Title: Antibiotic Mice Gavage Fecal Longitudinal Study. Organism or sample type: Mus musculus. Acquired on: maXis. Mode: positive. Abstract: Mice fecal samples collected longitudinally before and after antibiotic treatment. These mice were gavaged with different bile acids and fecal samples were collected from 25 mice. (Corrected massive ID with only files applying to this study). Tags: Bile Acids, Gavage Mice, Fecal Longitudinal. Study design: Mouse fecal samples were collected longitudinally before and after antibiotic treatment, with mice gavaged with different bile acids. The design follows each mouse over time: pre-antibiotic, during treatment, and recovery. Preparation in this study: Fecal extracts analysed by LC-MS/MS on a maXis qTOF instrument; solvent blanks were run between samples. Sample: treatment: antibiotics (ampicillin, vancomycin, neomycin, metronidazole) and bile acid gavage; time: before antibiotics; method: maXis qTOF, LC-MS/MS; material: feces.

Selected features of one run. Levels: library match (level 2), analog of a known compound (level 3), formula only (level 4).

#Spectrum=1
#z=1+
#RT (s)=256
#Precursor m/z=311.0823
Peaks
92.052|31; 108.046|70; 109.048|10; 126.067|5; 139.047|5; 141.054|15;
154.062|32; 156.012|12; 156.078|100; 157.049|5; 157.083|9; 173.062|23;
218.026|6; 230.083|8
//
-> C12H14N4O4S, [M+H]+: Sulfadimethoxine or an isomer (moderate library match). S(=O)(=O)(Nc1cc(OC)nc(OC)n1)c1ccc(N)cc1 Alternative with the same formula: Sulfadoxine (COc1ncnc(NS(=O)(=O)c2ccc(N)cc2)c1OC).
Peak formulas, by exact mass: 92.052 C3H10NS+; 108.046 C6H6NO+; 126.067 C5H8N3O+; 141.054 C7H9O3+; 156.012 C6H6NO2S+

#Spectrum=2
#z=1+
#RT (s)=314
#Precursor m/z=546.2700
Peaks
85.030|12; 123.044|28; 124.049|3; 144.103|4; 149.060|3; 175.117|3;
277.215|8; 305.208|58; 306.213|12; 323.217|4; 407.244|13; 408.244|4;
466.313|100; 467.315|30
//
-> Ion C26H44NO9S+, likely [M+H]+ of C26H43NO9S; structure open. (p = 0.94).
Candidates for C26H43NO9S [M+H]+, with the chance of each: C[N+](C)(C)CC(CC(=O)[O-])OC(=O)CCCCCCCCCCCCc1cc(O)cc(OS(=O)(=O)O)c1 (in silico) (22%); not listed (78%)
Peak formulas, by exact mass: 85.030 C4H5O2+; 123.044 C7H7O2+; 277.215 C18H29O2+; 305.208 C19H29O3+; 408.244 C19H38NO6S+; 466.313 C26H44NO6+ (loss of SO3)

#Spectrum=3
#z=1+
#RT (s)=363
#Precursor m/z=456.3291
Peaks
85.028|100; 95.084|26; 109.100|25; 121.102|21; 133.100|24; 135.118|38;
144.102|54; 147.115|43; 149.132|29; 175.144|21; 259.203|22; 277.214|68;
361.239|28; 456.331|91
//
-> Level 3: CAR 18:2;O2 | C25H45NO6 | [M+H]+. Only the carbons, unsaturation and extra oxygens of the chain are known.
Peak formulas, by exact mass: 85.028 C4H5O2+; 95.084 C7H11+; 109.100 C8H13+; 121.102 C9H13+; 133.100 C10H13+; 135.118 C10H15+; 144.102 C7H14NO2+; 147.115 C11H15+; 149.132 C11H17+; 277.214 C18H29O2+; 361.239 C22H33O4+ (loss of C3H13NO2); 456.331 C25H46NO6+ precursor

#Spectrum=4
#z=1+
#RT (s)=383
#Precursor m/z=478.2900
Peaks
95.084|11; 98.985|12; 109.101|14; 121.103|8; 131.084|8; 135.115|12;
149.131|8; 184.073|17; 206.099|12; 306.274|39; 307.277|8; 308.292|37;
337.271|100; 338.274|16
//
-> Composition C23H45NO7P+; not identified further. (p = 1.00).
Peak formulas, by exact mass: 95.084 C7H11+; 98.985 H4O4P+; 109.101 C8H13+; 131.084 C10H11+; 135.115 C10H15+; 149.131 C11H17+; 184.073 C5H15NO4P+; 308.292 C20H38NO+; 337.271 C21H37O3+

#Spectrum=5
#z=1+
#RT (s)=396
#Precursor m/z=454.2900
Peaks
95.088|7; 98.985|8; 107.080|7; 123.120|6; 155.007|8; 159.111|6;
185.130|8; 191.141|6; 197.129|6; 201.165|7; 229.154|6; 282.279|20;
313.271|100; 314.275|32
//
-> Lipid: LPE 16:0 (C21H44NO7P, [M+H]+).
Peak formulas, by exact mass: 98.985 H4O4P+; 191.141 C13H19O+; 197.129 C8H22O3P+; 201.165 C15H21+; 282.279 C18H36NO+; 313.271 C19H37O3+

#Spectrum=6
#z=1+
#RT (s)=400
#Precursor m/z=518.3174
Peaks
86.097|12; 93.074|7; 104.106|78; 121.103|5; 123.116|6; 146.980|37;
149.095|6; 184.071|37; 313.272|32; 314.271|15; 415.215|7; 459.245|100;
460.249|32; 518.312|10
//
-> [M+Na]+ of C24H50NO7P. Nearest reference: LPC 16:0; the fit is partial. Branching and the place of the chain on the backbone are not determined. Compound class: lysophosphatidylcholine.
Peak formulas, by exact mass: 86.097 C5H12N+; 104.106 C5H14NO+; 146.980 C2H5NaO4P+; 313.272 C19H37O3+; 459.245 C21H41NaO7P+ (loss of C3H9N)

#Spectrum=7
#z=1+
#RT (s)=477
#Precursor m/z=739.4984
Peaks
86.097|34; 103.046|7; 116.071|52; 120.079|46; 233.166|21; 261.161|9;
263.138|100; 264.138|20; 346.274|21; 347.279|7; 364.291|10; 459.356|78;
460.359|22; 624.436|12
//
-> Ion C42H67N4O7+, likely [M+H]+ of C42H66N4O7; structure open. Likely class: Carboxylic acids and derivatives. (p = 0.97).
Peak formulas, by exact mass: 86.097 C5H12N+; 116.071 C5H10NO2+; 233.166 C14H21N2O+; 261.161 C15H21N2O2+; 263.138 C14H19N2O3+; 264.138 C18H18NO+; 346.274 C22H36NO2+; 624.436 C37H58N3O5+

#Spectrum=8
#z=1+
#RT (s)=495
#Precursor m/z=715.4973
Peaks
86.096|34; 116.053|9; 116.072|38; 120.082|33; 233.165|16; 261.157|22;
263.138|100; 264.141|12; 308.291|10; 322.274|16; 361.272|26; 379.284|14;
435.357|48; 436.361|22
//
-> Ion C40H67N4O7+, likely [M+H]+ of C40H66N4O7; structure open. (p = 0.93).
Peak formulas, by exact mass: 86.096 C5H12N+; 116.072 C5H10NO2+; 233.165 C14H21N2O+; 261.157 C10H21N4O4+; 263.138 C14H19N2O3+; 322.274 C20H36NO2+

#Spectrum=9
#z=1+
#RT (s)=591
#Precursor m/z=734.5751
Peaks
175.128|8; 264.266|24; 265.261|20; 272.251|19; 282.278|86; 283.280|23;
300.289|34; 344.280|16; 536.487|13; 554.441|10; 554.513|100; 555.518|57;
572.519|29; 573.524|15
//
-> Ion C40H80NO10+, likely [M+H]+ of C40H79NO10; structure open. Likely class: Sphingolipids. (p = 0.91).
Peak formulas, by exact mass: 264.266 C18H34N+; 282.278 C18H36NO+; 300.289 C18H38NO2+; 344.280 C19H38NO4+; 554.513 C34H68NO4+; 555.518 C38H67O2+; 573.524 C38H69O3+
